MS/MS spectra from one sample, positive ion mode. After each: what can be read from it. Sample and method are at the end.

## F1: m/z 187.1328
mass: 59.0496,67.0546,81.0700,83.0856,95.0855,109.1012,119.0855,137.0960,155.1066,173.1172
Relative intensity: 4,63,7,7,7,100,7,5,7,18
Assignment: The ion is C10H19O3+. (p = 1.00). Eluted at 5.1 min.
Peak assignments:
173.1172: C9H17O3+ loss of CH2
155.1066: C9H15O2+ loss of CH4O
137.0960: C9H13O+ loss of CH6O2
119.0855: C9H11+ loss of CH8O3
109.1012: C8H13+ loss of C2H6O3
95.0855: C7H11+ loss of C3H8O3
83.0856: C6H11+ loss of C4H8O3
81.0700: C6H9+ loss of C4H10O3
67.0546: C5H7+ loss of C5H12O3
59.0496: C3H7O+ loss of C7H12O2

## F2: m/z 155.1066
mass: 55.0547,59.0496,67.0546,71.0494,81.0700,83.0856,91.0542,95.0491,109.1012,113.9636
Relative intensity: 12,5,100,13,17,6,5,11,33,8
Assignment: The ion is C9H15O2+. (p = 1.00). Eluted at 5.1 min.
Peak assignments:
109.1012: C8H13+ loss of CH2O2
95.0491: C6H7O+ loss of C3H8O
91.0542: C7H7+ loss of C2H8O2
83.0856: C6H11+ loss of C3H4O2
81.0700: C6H9+ loss of C3H6O2
71.0494: C4H7O+ loss of C5H8O
67.0546: C5H7+ loss of C4H8O2
59.0496: C3H7O+ loss of C6H8O
55.0547: C4H7+ loss of C5H8O2

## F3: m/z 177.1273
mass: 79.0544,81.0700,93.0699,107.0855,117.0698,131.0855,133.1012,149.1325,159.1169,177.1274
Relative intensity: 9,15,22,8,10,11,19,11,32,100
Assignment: The ion is C12H17O+. (p = 1.00). Eluted at 5.1 min.
Peak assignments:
177.1274: C12H17O+ precursor
159.1169: C12H15+ loss of H2O
149.1325: C11H17+ loss of CO
133.1012: C10H13+ loss of C2H4O
131.0855: C10H11+ loss of C2H6O
117.0698: C9H9+ loss of C3H8O
107.0855: C8H11+ loss of C4H6O
93.0699: C7H9+ loss of C5H8O
81.0700: C6H9+ loss of C6H8O
79.0544: C6H7+ loss of C6H10O

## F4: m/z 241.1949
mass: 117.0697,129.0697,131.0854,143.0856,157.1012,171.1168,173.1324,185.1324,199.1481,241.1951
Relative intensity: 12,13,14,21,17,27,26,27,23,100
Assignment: The ion is C18H25+. (p = 0.99). Eluted at 5.1 min.
Peak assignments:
241.1951: C18H25+ precursor
199.1481: C15H19+ loss of C3H6
185.1324: C14H17+ loss of C4H8
173.1324: C13H17+ loss of C5H8
171.1168: C13H15+ loss of C5H10
157.1012: C12H13+ loss of C6H12
143.0856: C11H11+ loss of C7H14
131.0854: C10H11+ loss of C8H14
129.0697: C10H9+ loss of C8H16
117.0697: C9H9+ loss of C9H16

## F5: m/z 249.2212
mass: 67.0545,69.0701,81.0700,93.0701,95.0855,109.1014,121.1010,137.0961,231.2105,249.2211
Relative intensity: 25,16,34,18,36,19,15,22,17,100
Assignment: The ion is C17H29O+. (p = 1.00). Eluted at 5.1 min.
Peak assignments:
249.2211: C17H29O+ precursor
231.2105: C17H27+ loss of H2O
137.0961: C9H13O+ loss of C8H16
109.1014: C8H13+ loss of C9H16O
95.0855: C7H11+ loss of C10H18O
93.0701: C7H9+ loss of C10H20O
81.0700: C6H9+ loss of C11H20O
69.0701: C5H9+ loss of C12H20O
67.0545: C5H7+ loss of C12H22O

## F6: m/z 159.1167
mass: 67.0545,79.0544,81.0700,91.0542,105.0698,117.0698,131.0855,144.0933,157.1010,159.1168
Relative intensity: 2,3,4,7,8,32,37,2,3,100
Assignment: The ion is C12H15+. (p = 1.00). Eluted at 5.2 min.
Peak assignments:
159.1168: C12H15+ precursor
131.0855: C10H11+ loss of C2H4
117.0698: C9H9+ loss of C3H6
105.0698: C8H9+ loss of C4H6
91.0542: C7H7+ loss of C5H8
81.0700: C6H9+ loss of C6H6
79.0544: C6H7+ loss of C6H8
67.0545: C5H7+ loss of C7H8

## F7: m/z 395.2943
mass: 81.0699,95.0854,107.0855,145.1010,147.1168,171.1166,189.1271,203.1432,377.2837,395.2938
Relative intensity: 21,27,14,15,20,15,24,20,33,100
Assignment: The ion is C27H39O2+. (p = 1.00). Eluted at 5.2 min.
Structure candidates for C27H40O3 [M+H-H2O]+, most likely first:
Calcipotriol, C=C1C(=CC=C2CCCC3(C)C2CCC3C(C)C=CC(O)C2CC2)CC(O)CC1O 0.20
CC(C=CC=C(C)C1CC2C(C)(C)CC(O)CC2(C)O1)=CC=CC=C(C)C=CCO 0.04
not listed 0.76
Peak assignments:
395.2938: C27H39O2+ precursor
377.2837: C27H37O+ loss of H2O
203.1432: C14H19O+ loss of C13H20O
189.1271: C13H17O+
171.1166: C13H15+
147.1168: C11H15+
145.1010: C11H13+
107.0855: C8H11+
95.0854: C7H11+
81.0699: C6H9+

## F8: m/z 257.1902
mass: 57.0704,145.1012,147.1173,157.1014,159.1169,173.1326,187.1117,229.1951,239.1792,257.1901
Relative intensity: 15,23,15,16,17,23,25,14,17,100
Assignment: The ion is C18H25O+. (p = 1.00). Eluted at 5.2 min.
Peak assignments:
257.1901: C18H25O+ precursor
239.1792: C18H23+ loss of H2O
229.1951: C17H25+ loss of CO
187.1117: C13H15O+ loss of C5H10
173.1326: C13H17+ loss of C5H8O
159.1169: C12H15+ loss of C6H10O
157.1014: C12H13+ loss of C6H12O
147.1173: C11H15+ loss of C7H10O
145.1012: C11H13+ loss of C7H12O
57.0704: C4H9+

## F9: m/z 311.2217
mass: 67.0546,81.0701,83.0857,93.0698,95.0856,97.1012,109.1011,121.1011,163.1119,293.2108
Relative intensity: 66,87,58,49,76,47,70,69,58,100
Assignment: The ion is C18H31O4+. (p = 1.00). Eluted at 5.2 min.
Peak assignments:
293.2108: C18H29O3+ loss of H2O
163.1119: C11H15O+ loss of C7H16O3
109.1011: C8H13+
97.1012: C7H13+
95.0856: C7H11+
93.0698: C7H9+
83.0857: C6H11+
81.0701: C6H9+
67.0546: C5H7+

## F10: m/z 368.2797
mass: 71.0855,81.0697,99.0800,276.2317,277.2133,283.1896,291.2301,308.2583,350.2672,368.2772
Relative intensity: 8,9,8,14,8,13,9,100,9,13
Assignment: The ion is C21H38NO4+. (p = 1.00). Eluted at 5.2 min.
Peak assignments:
368.2772: C21H38NO4+ precursor
308.2583: C19H34NO2+ loss of C2H4O2
283.1896: C16H27O4+ loss of C5H11N
276.2317: C18H30NO+ loss of C3H8O3
99.0800: C6H11O+
81.0697: C6H9+
71.0855: C5H11+

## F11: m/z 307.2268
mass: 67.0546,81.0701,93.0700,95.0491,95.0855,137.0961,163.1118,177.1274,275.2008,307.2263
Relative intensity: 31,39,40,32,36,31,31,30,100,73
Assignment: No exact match. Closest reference: FA 18:3;O2 ([M+H-H2O]+ 293.2111), shifted by +14.0157 (+CH2). That gives C19H31O3+. Most simply one more CH2 (methylated form or homolog), position undetermined. The formula is firmer than the structure. Eluted at 5.3 min.
Peak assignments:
307.2263: C19H31O3+ precursor
275.2008: C18H27O2+ loss of CH4O
177.1274: C12H17O+ loss of C7H14O2
163.1118: C11H15O+ loss of C8H16O2
137.0961: C9H13O+ loss of C10H18O2
95.0855: C7H11+
95.0491: C6H7O+
93.0700: C7H9+
81.0701: C6H9+
67.0546: C5H7+

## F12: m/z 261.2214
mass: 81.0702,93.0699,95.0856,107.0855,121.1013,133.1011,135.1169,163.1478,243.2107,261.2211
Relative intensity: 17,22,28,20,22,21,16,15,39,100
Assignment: The ion is C18H29O+. (p = 1.00). Eluted at 5.3 min.
Peak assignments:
261.2211: C18H29O+ precursor
243.2107: C18H27+ loss of H2O
163.1478: C12H19+ loss of C6H10O
135.1169: C10H15+ loss of C8H14O
133.1011: C10H13+ loss of C8H16O
107.0855: C8H11+ loss of C10H18O
95.0856: C7H11+ loss of C11H18O
93.0699: C7H9+ loss of C11H20O
81.0702: C6H9+ loss of C12H20O

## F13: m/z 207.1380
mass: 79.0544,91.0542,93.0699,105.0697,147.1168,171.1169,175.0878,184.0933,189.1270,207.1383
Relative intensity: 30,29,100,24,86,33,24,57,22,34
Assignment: The ion is C13H19O2+. (p = 1.00). Eluted at 5.3 min.
Peak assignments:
207.1383: C13H19O2+ precursor
189.1270: C13H17O+ loss of H2O
171.1169: C13H15+ loss of 2 H2O
147.1168: C11H15+ loss of C2H4O2
105.0697: C8H9+ loss of C5H10O2
93.0699: C7H9+ loss of C6H10O2
91.0542: C7H7+ loss of C6H12O2
79.0544: C6H7+ loss of C7H12O2

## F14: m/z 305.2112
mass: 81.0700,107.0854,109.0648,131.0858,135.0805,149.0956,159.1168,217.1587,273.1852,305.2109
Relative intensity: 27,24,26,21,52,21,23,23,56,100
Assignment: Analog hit: FA 18:3;O2 | [M+H-H2O]+ | delta +12.0000 | +C. Ion formula C19H29O3+. The scaffold is a hypothesis. Eluted at 5.3 min.
Peak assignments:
305.2109: C19H29O3+ precursor
159.1168: C12H15+ loss of C7H14O3
149.0956: C10H13O+ loss of C9H16O2
135.0805: C9H11O+ loss of C10H18O2
131.0858: C10H11+ loss of C9H18O3
109.0648: C7H9O+ loss of C12H20O2
107.0854: C8H11+ loss of C11H18O3
81.0700: C6H9+

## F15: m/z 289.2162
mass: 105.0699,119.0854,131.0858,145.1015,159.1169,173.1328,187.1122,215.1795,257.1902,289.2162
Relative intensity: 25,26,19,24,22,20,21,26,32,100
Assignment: The ion is C19H29O2+. (p = 1.00). Eluted at 5.3 min.
Peak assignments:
289.2162: C19H29O2+ precursor
257.1902: C18H25O+ loss of CH4O
215.1795: C16H23+ loss of C3H6O2
187.1122: C13H15O+ loss of C6H14O
173.1328: C13H17+ loss of C6H12O2
159.1169: C12H15+ loss of C7H14O2
145.1015: C11H13+ loss of C8H16O2
131.0858: C10H11+ loss of C9H18O2
119.0854: C9H11+ loss of C10H18O2
105.0699: C8H9+ loss of C11H20O2

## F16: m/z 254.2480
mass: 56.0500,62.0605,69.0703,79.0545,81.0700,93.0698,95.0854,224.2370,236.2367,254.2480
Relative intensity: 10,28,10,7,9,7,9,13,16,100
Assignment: The ion is C16H32NO+. (p = 1.00). Eluted at 5.3 min.
Peak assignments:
254.2480: C16H32NO+ precursor
236.2367: C16H30N+ loss of H2O
224.2370: C15H30N+ loss of CH2O
95.0854: C7H11+ loss of C9H21NO
93.0698: C7H9+ loss of C9H23NO
81.0700: C6H9+ loss of C10H23NO
79.0545: C6H7+ loss of C10H25NO
69.0703: C5H9+ loss of C11H23NO
62.0605: C2H8NO+ loss of C14H24
56.0500: C3H6N+ loss of C13H26O

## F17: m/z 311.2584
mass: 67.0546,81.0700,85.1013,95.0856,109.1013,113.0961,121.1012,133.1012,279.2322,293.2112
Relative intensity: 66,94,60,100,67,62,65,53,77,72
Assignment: The ion is C19H35O3+. (p = 1.00). Eluted at 5.4 min.
Peak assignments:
279.2322: C18H31O2+ loss of CH4O
133.1012: C10H13+ loss of C9H22O3
113.0961: C7H13O+ loss of C12H22O2
109.1013: C8H13+
95.0856: C7H11+
85.1013: C6H13+
81.0700: C6H9+
67.0546: C5H7+

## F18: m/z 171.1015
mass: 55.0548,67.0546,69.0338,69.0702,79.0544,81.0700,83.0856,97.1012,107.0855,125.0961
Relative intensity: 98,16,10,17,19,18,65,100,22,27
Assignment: The ion is C9H15O3+. (p = 1.00). Eluted at 5.4 min.
Peak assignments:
125.0961: C8H13O+ loss of CH2O2
107.0855: C8H11+ loss of CH2O2 + H2O
97.1012: C7H13+ loss of C2H2O3
83.0856: C6H11+ loss of C3H4O3
81.0700: C6H9+ loss of C3H6O3
79.0544: C6H7+ loss of C3H8O3
69.0702: C5H9+ loss of C4H6O3
69.0338: C4H5O+ loss of C5H10O2
67.0546: C5H7+ loss of C4H8O3
55.0548: C4H7+ loss of C5H8O3

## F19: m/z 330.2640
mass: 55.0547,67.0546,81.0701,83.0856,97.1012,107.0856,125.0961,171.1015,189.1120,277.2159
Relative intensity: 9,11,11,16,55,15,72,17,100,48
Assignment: The ion is C18H36NO4+. (p = 1.00). Eluted at 5.4 min.
Peak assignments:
277.2159: C18H29O2+ loss of 2 H2O + NH3
189.1120: C9H17O4+ loss of C9H19N
171.1015: C9H15O3+ loss of C9H21NO
125.0961: C8H13O+
107.0856: C8H11+
97.1012: C7H13+
83.0856: C6H11+
81.0701: C6H9+
67.0546: C5H7+
55.0547: C4H7+

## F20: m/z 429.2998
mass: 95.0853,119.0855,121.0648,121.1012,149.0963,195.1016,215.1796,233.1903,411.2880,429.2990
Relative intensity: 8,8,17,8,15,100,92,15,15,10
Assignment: The ion is C27H41O4+. (p = 0.99). Eluted at 5.4 min.
Peak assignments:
429.2990: C27H41O4+ precursor
233.1903: C16H25O+ loss of C11H16O3
215.1796: C16H23+
195.1016: C11H15O3+
149.0963: C10H13O+
121.0648: C8H9O+
119.0855: C9H11+
95.0853: C7H11+

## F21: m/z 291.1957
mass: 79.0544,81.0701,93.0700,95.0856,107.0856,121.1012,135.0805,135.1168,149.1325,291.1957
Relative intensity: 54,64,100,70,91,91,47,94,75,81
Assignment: The ion is C18H27O3+. (p = 0.99). Eluted at 5.4 min.
Peak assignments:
291.1957: C18H27O3+ precursor
149.1325: C11H17+ loss of C7H10O3
135.1168: C10H15+ loss of C8H12O3
135.0805: C9H11O+ loss of C9H16O2
107.0856: C8H11+ loss of C10H16O3
95.0856: C7H11+ loss of C11H16O3
93.0700: C7H9+ loss of C11H18O3
81.0701: C6H9+
79.0544: C6H7+

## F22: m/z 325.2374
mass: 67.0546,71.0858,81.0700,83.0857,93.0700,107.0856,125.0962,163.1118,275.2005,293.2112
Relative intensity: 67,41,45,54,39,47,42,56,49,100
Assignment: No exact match. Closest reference: FA 18:2;O3 ([M+H-H2O]+ 311.2217), shifted by +14.0157 (+CH2). That gives C19H33O4+. The formula is firmer than the structure. Eluted at 5.4 min.
Peak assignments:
293.2112: C18H29O3+ loss of CH4O
275.2005: C18H27O2+ loss of CH6O2
163.1118: C11H15O+ loss of C8H18O3
125.0962: C8H13O+
107.0856: C8H11+
93.0700: C7H9+
83.0857: C6H11+
81.0700: C6H9+
67.0546: C5H7+

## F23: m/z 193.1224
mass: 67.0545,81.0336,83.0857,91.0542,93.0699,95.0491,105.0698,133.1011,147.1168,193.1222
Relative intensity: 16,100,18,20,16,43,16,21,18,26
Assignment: The ion is C12H17O2+. Possibly formed in the source. (p = 1.00). Eluted at 5.5 min.
Peak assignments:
193.1222: C12H17O2+ precursor
147.1168: C11H15+ loss of CH2O2
133.1011: C10H13+ loss of C2H4O2
105.0698: C8H9+ loss of C4H8O2
95.0491: C6H7O+ loss of C6H10O
93.0699: C7H9+ loss of C5H8O2
91.0542: C7H7+ loss of C5H10O2
83.0857: C6H11+ loss of C6H6O2
81.0336: C5H5O+ loss of C7H12O
67.0545: C5H7+ loss of C7H10O2

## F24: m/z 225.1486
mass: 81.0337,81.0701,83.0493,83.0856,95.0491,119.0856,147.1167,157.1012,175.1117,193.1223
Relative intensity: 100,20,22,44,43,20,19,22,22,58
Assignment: Ion C13H21O3+, likely [M+H]+ of C13H20O3; structure open. (p = 0.97). Eluted at 5.5 min.
Structure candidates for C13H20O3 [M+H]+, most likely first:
methyl 8-(furan-2-yl)octanoate, COC(=O)CCCCCCCc1ccco1 0.20
not listed 0.80
Peak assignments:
193.1223: C12H17O2+ loss of CH4O
175.1117: C12H15O+ loss of CH6O2
157.1012: C12H13+ loss of CH8O3
147.1167: C11H15+ loss of C2H6O3
119.0856: C9H11+ loss of C4H10O3
95.0491: C6H7O+ loss of C7H14O2
83.0856: C6H11+ loss of C7H10O3
83.0493: C5H7O+ loss of C8H14O2
81.0701: C6H9+ loss of C7H12O3
81.0337: C5H5O+ loss of C8H16O2

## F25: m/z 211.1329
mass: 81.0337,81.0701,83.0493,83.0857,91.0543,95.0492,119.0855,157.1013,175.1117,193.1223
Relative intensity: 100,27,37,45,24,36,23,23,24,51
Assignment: The ion is C12H19O3+. (p = 1.00). Eluted at 5.5 min.
Peak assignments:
193.1223: C12H17O2+ loss of H2O
175.1117: C12H15O+ loss of 2 H2O
157.1013: C12H13+ loss of 3 H2O
119.0855: C9H11+ loss of C3H8O3
95.0492: C6H7O+ loss of C6H12O2
91.0543: C7H7+ loss of C5H12O3
83.0857: C6H11+ loss of C6H8O3
83.0493: C5H7O+ loss of C7H12O2
81.0701: C6H9+ loss of C6H10O3
81.0337: C5H5O+ loss of C7H14O2

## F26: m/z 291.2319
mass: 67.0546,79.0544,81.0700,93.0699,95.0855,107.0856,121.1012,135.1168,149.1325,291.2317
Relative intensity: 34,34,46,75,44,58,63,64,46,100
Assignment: The ion is C19H31O2+. (p = 1.00). Eluted at 5.5 min.
Peak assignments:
291.2317: C19H31O2+ precursor
149.1325: C11H17+ loss of C8H14O2
135.1168: C10H15+ loss of C9H16O2
107.0856: C8H11+ loss of C11H20O2
95.0855: C7H11+ loss of C12H20O2
93.0699: C7H9+ loss of C12H22O2
81.0700: C6H9+
79.0544: C6H7+
67.0546: C5H7+

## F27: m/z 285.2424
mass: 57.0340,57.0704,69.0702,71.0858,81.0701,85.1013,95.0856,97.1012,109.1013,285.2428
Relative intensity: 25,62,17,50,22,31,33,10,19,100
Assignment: The ion is C17H33O3+. (p = 1.00). Eluted at 5.5 min.
Peak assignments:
285.2428: C17H33O3+ precursor
109.1013: C8H13+ loss of C9H20O3
97.1012: C7H13+ loss of C10H20O3
95.0856: C7H11+ loss of C10H22O3
85.1013: C6H13+
81.0701: C6H9+
71.0858: C5H11+
69.0702: C5H9+
57.0704: C4H9+
57.0340: C3H5O+

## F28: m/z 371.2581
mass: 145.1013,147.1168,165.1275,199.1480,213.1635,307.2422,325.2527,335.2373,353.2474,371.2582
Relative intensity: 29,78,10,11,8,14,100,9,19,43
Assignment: The ion is C24H35O3+. (p = 1.00). Eluted at 5.5 min.
Peak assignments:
371.2582: C24H35O3+ precursor
353.2474: C24H33O2+ loss of H2O
335.2373: C24H31O+ loss of 2 H2O
325.2527: C23H33O+ loss of CH2O2
307.2422: C23H31+ loss of CH2O2 + H2O
213.1635: C16H21+ loss of C8H14O3
199.1480: C15H19+ loss of C9H16O3
165.1275: C11H17O+
147.1168: C11H15+
145.1013: C11H13+

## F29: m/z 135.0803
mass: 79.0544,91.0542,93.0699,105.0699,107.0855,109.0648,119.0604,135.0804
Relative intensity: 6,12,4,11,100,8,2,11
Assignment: The ion is C9H11O+. Likely class: Benzene and substituted derivatives. (p = 1.00). Eluted at 5.6 min.
Peak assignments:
135.0804: C9H11O+ precursor
109.0648: C7H9O+ loss of C2H2
107.0855: C8H11+ loss of CO
105.0699: C8H9+ loss of CH2O
91.0542: C7H7+ loss of C2H4O
79.0544: C6H7+ loss of C3H4O

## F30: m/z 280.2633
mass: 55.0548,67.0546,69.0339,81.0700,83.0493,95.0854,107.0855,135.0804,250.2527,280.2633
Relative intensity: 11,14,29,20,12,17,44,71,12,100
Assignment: The ion is C18H34NO+. (p = 0.92). Eluted at 5.6 min.
Peak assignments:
280.2633: C18H34NO+ precursor
250.2527: C17H32N+ loss of CH2O
135.0804: C9H11O+ loss of C9H23N
107.0855: C8H11+ loss of C10H23NO
95.0854: C7H11+ loss of C11H23NO
83.0493: C5H7O+ loss of C13H27N
81.0700: C6H9+ loss of C12H25NO
69.0339: C4H5O+
67.0546: C5H7+
55.0548: C4H7+

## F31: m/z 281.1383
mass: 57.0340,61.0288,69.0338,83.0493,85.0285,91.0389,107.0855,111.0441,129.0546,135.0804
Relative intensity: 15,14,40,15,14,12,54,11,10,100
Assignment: The ion is C15H21O5+. (p = 1.00). Eluted at 5.6 min.
Structure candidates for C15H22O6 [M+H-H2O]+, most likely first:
Cc1ccc(C2OC(CO)C(O)C(C(O)CO)O2)cc1C 0.27
Cc1ccc(C2OCC(O)C(C(O)C(O)CO)O2)cc1C 0.09
Cc1ccc(C2OCC(O)C(C(O)C(O)CO)O2)c(C)c1 0.07
not listed 0.57
Peak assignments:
135.0804: C9H11O+ loss of C6H10O4
129.0546: C6H9O3+ loss of C9H12O2
111.0441: C6H7O2+ loss of C9H14O3
107.0855: C8H11+ loss of C7H10O5
91.0389: C3H7O3+ loss of C12H14O2
85.0285: C4H5O2+ loss of C11H16O3
83.0493: C5H7O+ loss of C10H14O4
69.0338: C4H5O+
61.0288: C2H5O2+
57.0340: C3H5O+

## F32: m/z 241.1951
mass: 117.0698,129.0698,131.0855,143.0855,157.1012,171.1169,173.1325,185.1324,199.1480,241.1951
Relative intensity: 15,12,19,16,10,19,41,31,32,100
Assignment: The ion is C18H25+. (p = 0.99). Eluted at 5.6 min.
Peak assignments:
241.1951: C18H25+ precursor
199.1480: C15H19+ loss of C3H6
185.1324: C14H17+ loss of C4H8
173.1325: C13H17+ loss of C5H8
171.1169: C13H15+ loss of C5H10
157.1012: C12H13+ loss of C6H12
143.0855: C11H11+ loss of C7H14
131.0855: C10H11+ loss of C8H14
129.0698: C10H9+ loss of C8H16
117.0698: C9H9+ loss of C9H16

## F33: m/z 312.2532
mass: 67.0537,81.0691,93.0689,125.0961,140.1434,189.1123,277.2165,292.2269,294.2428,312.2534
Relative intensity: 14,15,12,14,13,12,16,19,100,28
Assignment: Ion C18H34NO3+, likely [M+H]+ of C18H33NO3; structure open. (p = 0.72). Eluted at 5.6 min.
Peak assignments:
312.2534: C18H34NO3+ precursor
294.2428: C18H32NO2+ loss of H2O
277.2165: C18H29O2+ loss of H2O + NH3
140.1434: C9H18N+ loss of C9H16O3
125.0961: C8H13O+ loss of C10H21NO2
93.0689: C7H9+
81.0691: C6H9+
67.0537: C5H7+

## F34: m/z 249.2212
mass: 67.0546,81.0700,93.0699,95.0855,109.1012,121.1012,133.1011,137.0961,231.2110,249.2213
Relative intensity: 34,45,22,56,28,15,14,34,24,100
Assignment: The ion is C17H29O+. (p = 0.99). Eluted at 5.6 min.
Peak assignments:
249.2213: C17H29O+ precursor
231.2110: C17H27+ loss of H2O
137.0961: C9H13O+ loss of C8H16
133.1011: C10H13+ loss of C7H16O
109.1012: C8H13+ loss of C9H16O
95.0855: C7H11+ loss of C10H18O
93.0699: C7H9+ loss of C10H20O
81.0700: C6H9+ loss of C11H20O
67.0546: C5H7+ loss of C12H22O

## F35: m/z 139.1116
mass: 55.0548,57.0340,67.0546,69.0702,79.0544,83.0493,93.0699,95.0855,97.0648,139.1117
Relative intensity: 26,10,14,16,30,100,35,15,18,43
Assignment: The ion is C9H15O+. (p = 1.00). Eluted at 5.6 min.
Peak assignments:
139.1117: C9H15O+ precursor
97.0648: C6H9O+ loss of C3H6
95.0855: C7H11+ loss of C2H4O
93.0699: C7H9+ loss of C2H6O
83.0493: C5H7O+ loss of C4H8
79.0544: C6H7+ loss of C3H8O
69.0702: C5H9+ loss of C4H6O
67.0546: C5H7+ loss of C4H8O
57.0340: C3H5O+ loss of C6H10
55.0548: C4H7+ loss of C5H8O

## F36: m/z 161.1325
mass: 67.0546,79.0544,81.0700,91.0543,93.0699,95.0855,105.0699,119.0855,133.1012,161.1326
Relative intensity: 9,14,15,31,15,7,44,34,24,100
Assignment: The ion is C12H17+. (p = 0.99). Eluted at 5.6 min.
Peak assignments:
161.1326: C12H17+ precursor
133.1012: C10H13+ loss of C2H4
119.0855: C9H11+ loss of C3H6
105.0699: C8H9+ loss of C4H8
95.0855: C7H11+ loss of C5H6
93.0699: C7H9+ loss of C5H8
91.0543: C7H7+ loss of C5H10
81.0700: C6H9+ loss of C6H8
79.0544: C6H7+ loss of C6H10
67.0546: C5H7+ loss of C7H10

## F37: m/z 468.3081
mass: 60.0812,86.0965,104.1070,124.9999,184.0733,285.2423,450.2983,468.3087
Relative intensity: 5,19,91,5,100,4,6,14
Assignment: Lipid: LPC 14:0 (C22H46NO7P, [M+H]+). The spectrum gives chain length, not branching or attachment site. Eluted at 5.7 min.
Peak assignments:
468.3087: C22H47NO7P+ precursor
450.2983: C22H45NO6P+ loss of H2O
184.0733: C5H15NO4P+
124.9999: C2H6O4P+
104.1070: C5H14NO+
86.0965: C5H12N+
60.0812: C3H10N+

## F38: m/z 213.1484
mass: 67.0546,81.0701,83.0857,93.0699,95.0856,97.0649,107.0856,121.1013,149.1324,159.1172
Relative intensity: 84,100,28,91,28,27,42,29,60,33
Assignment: The ion is C12H21O3+. (p = 1.00). Eluted at 5.7 min.
Peak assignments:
159.1172: C12H15+ loss of 3 H2O
149.1324: C11H17+ loss of CH2O2 + H2O
107.0856: C8H11+ loss of C4H10O3
97.0649: C6H9O+ loss of C6H12O2
95.0856: C7H11+ loss of C5H10O3
93.0699: C7H9+ loss of C5H12O3
83.0857: C6H11+ loss of C6H10O3
81.0701: C6H9+ loss of C6H12O3
67.0546: C5H7+ loss of C7H14O3

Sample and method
Source given for the study: environmental samples
MS platform: Q Exactive
Method: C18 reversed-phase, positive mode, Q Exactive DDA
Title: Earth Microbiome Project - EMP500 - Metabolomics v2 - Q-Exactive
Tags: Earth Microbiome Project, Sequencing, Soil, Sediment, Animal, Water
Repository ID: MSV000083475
